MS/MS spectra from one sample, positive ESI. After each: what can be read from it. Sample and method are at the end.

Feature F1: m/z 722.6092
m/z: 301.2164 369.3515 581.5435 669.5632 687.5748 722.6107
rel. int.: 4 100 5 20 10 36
assignment: [C20H29O2+] [C27H45+] - [C47H73O2+ loss of 2 H2O + NH3] - [C47H80NO4+ precursor]
Assignment: Lipid CE 20:4;O2 (C47H76O4, [M+NH4]+); chains and positions are not fixed. Eluted at 475 s.

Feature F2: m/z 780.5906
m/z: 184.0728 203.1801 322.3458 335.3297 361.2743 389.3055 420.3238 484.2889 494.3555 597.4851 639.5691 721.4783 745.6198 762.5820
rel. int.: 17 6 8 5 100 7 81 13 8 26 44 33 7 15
assignment: [C5H15NO4P+] [C15H23+] [C22H44N+] [C23H43O+] [C23H37O3+] [C25H41O3+] [C22H47NO4P+] - - [C32H70O7P+ loss of C13H13N] [C43H75O3+ loss of C2H8NO4P] - - [C45H81NO6P+ loss of H2O]
Assignment: The ion is C45H83NO7P+. Likely class: Glycerophospholipids. Eluted at 476 s.

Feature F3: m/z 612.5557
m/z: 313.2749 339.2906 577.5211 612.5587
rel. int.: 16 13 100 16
assignment: [C19H37O3+] [C21H39O3+] [C37H69O4+ loss of H2O + NH3] [C37H74NO5+ precursor]
Assignment: Likely formula C37H70O5 ([M+NH4]+, ion C37H74NO5+). Likely class: Glycerolipids. Eluted at 484 s.

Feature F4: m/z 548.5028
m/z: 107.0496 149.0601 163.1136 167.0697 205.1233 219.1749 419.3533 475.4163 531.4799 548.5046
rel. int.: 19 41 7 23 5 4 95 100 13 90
assignment: [C7H7O+] [C9H9O2+] - [C9H11O3+] [C13H17O2+] - [C27H47O3+ loss of C8H19N] [C31H55O3+ loss of C4H11N] [C35H63O3+ loss of NH3] [C35H66NO3+ precursor]
Assignment: The ion is C35H66NO3+. Likely class: Fatty Acyls. Eluted at 487 s.

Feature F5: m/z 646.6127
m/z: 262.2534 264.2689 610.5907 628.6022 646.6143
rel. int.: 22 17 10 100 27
assignment: [C18H32N+] [C18H34N+] [C42H76NO+ loss of 2 H2O] [C42H78NO2+ loss of H2O] [C42H80NO3+ precursor]
Assignment: The ion is C42H80NO3+. Likely class: Sphingolipids. Eluted at 487 s.

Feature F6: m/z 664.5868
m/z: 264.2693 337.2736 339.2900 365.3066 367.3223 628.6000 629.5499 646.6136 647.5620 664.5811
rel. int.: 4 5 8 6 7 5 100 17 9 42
assignment: [C18H34N+] [C21H37O3+] [C21H39O3+] [C23H41O3+] [C23H43O3+] - [C41H73O4+ loss of H2O + NH3] - [C41H75O5+ loss of NH3] [C41H78NO5+ precursor]
Assignment: Best ion formula, uncertain: C41H78NO5+. Eluted at 491 s.

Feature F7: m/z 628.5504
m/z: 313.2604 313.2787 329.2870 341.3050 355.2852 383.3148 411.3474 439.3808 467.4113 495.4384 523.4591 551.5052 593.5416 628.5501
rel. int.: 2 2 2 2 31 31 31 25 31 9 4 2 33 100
assignment: - - - [C21H41O3+] [C21H39O4+] [C23H43O4+] [C25H47O4+] - [C29H55O4+ loss of C8H19NO2] - - [C35H67O4+ loss of C2H7NO2] - [C37H74NO6+ precursor]
Assignment: Lipid: TG 34:0 (C37H70O6, [M+NH4]+). Eluted at 495 s.

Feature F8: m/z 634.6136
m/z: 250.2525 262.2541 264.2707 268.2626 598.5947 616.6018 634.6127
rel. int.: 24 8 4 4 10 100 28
assignment: [C17H32N+] [C18H32N+] - - [C41H76NO+ loss of 2 H2O] [C41H78NO2+ loss of H2O] [C41H80NO3+ precursor]
Assignment: Likely formula C41H79NO3 ([M+H]+, ion C41H80NO3+). Eluted at 495 s.

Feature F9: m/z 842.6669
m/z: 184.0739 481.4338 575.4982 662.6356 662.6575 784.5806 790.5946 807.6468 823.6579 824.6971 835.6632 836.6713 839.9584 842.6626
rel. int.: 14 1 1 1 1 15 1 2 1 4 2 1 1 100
assignment: [C5H15NO4P+] - - - - - - [C48H90NO6P+•] - - - - - [C48H93NO8P+ precursor]
Assignment: PC 40:2, C48H92NO8P, [M+H]+; phosphatidylcholine by its class-specific fragments. Eluted at 498 s.

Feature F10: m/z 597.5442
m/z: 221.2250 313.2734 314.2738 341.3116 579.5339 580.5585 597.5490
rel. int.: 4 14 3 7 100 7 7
assignment: - [C19H37O3+] - - [C37H71O4+ loss of H2O] - [C37H73O5+ precursor]
Assignment: Likely formula C37H72O5 ([M+H]+, ion C37H73O5+). Likely class: Glycerolipids. Eluted at 505 s.

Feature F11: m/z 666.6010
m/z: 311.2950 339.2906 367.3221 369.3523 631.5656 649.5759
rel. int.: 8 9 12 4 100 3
assignment: [C20H39O2+] [C21H39O3+] [C23H43O3+] - [C41H75O4+ loss of H2O + NH3] -
Assignment: Likely formula C41H76O5 ([M+NH4]+, ion C41H80NO5+). Likely class: Glycerolipids. Eluted at 510 s.

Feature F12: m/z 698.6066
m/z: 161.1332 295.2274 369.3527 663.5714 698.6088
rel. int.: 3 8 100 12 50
assignment: - [C18H31O3+] [C27H45+] [C45H75O3+ loss of H2O + NH3] [C45H80NO4+ precursor]
Assignment: Likely formula C45H76O4 ([M+NH4]+, ion C45H80NO4+). Likely class: Steroids and steroid derivatives. Eluted at 511 s.

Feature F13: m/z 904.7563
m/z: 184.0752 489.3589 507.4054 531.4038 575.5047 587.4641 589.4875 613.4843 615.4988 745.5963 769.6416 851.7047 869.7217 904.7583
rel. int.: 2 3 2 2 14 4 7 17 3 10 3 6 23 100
assignment: [C12H10NO+] [C30H49O5+] [C31H55O5+] [C33H55O5+] [C37H67O4+] - - - [C39H67O5+] [C46H81O7+ loss of C9H21NO] - - [C55H97O7+ loss of H2O + NH3] [C55H102NO8+ precursor]
Assignment: Likely formula C55H98O8 ([M+NH4]+, ion C55H102NO8+). Likely class: Glycerolipids. Eluted at 512 s.

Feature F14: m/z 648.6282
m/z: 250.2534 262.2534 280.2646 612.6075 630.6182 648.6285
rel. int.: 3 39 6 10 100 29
assignment: - [C18H32N+] [C18H34NO+] [C42H78NO+ loss of 2 H2O] [C42H80NO2+ loss of H2O] [C42H82NO3+ precursor]
Assignment: Likely formula C42H81NO3 ([M+H]+, ion C42H82NO3+). Likely class: Sphingolipids. Eluted at 515 s.

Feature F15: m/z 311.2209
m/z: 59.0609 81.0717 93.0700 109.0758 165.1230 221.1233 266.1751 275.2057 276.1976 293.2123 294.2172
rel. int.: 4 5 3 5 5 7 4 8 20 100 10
assignment: - - - - - - - - - [C18H29O3+ loss of H2O] -
Assignment: Likely formula C18H30O4 ([M+H]+, ion C18H31O4+). Eluted at 525 s.

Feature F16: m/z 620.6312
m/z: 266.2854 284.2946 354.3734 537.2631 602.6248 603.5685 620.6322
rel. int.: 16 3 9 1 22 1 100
assignment: [C18H36N+] [C18H38NO+] [C23H48NO+] - [C41H80NO+ loss of H2O] - [C41H82NO2+ precursor]
Assignment: The ion is C41H82NO2+. Likely class: Sphingolipids. Eluted at 528 s.
Possible structures for C41H81NO2 [M+H]+ (probability): CCCCCCCCCCCCCC=CC(O)C(C)NC(=O)CCCCCCCCCCCCCCCCCCCCCC (in silico) 0.21; none of these 0.79

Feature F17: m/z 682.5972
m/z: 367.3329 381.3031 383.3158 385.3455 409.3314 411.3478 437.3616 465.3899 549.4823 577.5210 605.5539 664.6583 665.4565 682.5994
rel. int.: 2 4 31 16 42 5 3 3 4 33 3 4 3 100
assignment: - - [C23H43O4+] - [C25H45O4+] [C25H47O4+] [C27H49O4+] - - [C37H69O4+ loss of C4H11NO2] - - - [C41H80NO6+ precursor]
Assignment: Best ion formula, uncertain: C41H80NO6+. Eluted at 530 s.

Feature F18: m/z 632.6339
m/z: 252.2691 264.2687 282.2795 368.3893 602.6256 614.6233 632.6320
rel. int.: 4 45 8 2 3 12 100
assignment: [C17H34N+] [C18H34N+] [C18H36NO+] [C24H50NO+] [C41H80NO+ loss of CH2O] [C42H80NO+ loss of H2O] [C42H82NO2+ precursor]
Assignment: The ion is C42H82NO2+. Likely class: Sphingolipids. Eluted at 533 s.

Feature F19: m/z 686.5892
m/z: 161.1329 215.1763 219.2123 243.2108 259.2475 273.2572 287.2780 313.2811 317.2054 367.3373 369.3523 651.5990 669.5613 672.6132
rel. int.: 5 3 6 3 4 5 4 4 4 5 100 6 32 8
assignment: [C12H17+] - - - - [C20H33+] - - - [C27H43+] [C27H45+] - [C47H73O2+ loss of NH3] -
Assignment: cholesteryl ester; CE 20:6; C47H72O2; [M+NH4]+. The chain is known only by its carbons and double bonds. Eluted at 533 s.

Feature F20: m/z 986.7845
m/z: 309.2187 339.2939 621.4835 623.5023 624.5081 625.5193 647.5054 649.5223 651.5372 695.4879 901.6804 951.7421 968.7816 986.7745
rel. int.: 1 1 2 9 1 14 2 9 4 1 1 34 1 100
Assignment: Unknown. Eluted at 535 s.

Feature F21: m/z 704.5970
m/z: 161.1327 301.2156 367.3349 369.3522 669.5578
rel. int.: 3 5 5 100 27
assignment: - [C20H29O2+] [C27H43+] [C27H45+] [C47H73O2+ loss of H2O + NH3]
Assignment: Lipid CE 20:5;O (C47H74O3, [M+NH4]+); chains and positions are not fixed. Eluted at 538 s.

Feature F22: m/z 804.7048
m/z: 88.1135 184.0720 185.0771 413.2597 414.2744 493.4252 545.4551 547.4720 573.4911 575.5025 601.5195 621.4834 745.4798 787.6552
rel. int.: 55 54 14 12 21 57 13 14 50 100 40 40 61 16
assignment: - - - - - [C31H57O4+] [C35H61O4+] [C35H63O4+] - [C37H67O4+] [C39H69O4+] - - -
Assignment: Formula only (level 4): ion C50H94NO6+; adduct uncertain. Eluted at 539 s.

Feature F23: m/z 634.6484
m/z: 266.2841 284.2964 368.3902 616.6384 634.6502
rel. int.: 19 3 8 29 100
assignment: [C18H36N+] - [C24H50NO+] [C42H82NO+ loss of H2O] [C42H84NO2+ precursor]
Assignment: The ion is C42H84NO2+. Eluted at 540 s.

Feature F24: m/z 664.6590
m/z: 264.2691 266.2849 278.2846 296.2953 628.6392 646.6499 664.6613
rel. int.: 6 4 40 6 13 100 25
assignment: [C18H34N+] - [C19H36N+] [C19H38NO+] [C43H82NO+ loss of 2 H2O] [C43H84NO2+ loss of H2O] [C43H86NO3+ precursor]
Assignment: Likely formula C43H85NO3 ([M+H]+, ion C43H86NO3+). Likely class: Sphingolipids. Eluted at 540 s.

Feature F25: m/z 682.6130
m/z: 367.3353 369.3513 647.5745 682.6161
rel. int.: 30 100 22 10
assignment: [C27H43+] [C27H45+] [C45H75O2+ loss of H2O + NH3] [C45H80NO3+ precursor]
Assignment: Lipid CE 18:2;O (C45H76O3, [M+NH4]+); chains and positions are not fixed. Eluted at 548 s.

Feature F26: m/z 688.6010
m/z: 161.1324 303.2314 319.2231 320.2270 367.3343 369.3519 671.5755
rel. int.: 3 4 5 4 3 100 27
assignment: - [C20H31O2+] - - - [C27H45+] [C47H75O2+ loss of NH3]
Assignment: [M+NH4]+ of CE 20:5, C47H74O2 (rule-based lipid annotation). Eluted at 549 s.

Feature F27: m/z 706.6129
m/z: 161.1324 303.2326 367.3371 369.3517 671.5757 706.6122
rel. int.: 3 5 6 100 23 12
assignment: - [C20H31O2+] [C27H43+] [C27H45+] [C47H75O2+ loss of H2O + NH3] [C47H80NO3+ precursor]
Assignment: The ion is C47H80NO3+. Likely class: Steroids and steroid derivatives. Eluted at 551 s.

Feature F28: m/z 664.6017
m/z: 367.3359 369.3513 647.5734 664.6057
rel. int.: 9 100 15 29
assignment: [C27H43+] [C27H45+] - [C45H78NO2+ precursor]
Assignment: cholesteryl ester; CE 18:3; C45H74O2; [M+NH4]+. Double-bond position and branching are not determined. Eluted at 553 s.

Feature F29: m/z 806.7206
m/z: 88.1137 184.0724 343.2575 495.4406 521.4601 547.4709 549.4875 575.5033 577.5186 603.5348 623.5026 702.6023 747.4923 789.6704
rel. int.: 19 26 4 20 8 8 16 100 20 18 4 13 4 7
assignment: - [C9H12O4+•] - [C31H59O4+] - [C35H63O4+] [C35H65O4+] [C37H67O4+] [C37H69O4+] [C39H71O4+] - - - -
Assignment: The ion is C50H96NO6+. Likely class: Glycerolipids. Eluted at 555 s.

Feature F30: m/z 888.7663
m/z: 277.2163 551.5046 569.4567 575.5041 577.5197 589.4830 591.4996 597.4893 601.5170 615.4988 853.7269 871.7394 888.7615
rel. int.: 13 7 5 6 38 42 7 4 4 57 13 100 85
assignment: [C18H29O2+] [C35H67O4+] - [C37H67O4+] [C37H69O4+] [C37H65O5+] [C37H67O5+] - [C39H69O4+] [C39H67O5+] [C55H97O6+ loss of H2O + NH3] [C55H99O7+ loss of NH3] [C55H102NO7+ precursor]
Assignment: Likely formula C55H98O7 ([M+NH4]+, ion C55H102NO7+). Likely class: Glycerolipids. Eluted at 564 s.

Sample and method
Method: positive mode
Run type: pooled QC
Project: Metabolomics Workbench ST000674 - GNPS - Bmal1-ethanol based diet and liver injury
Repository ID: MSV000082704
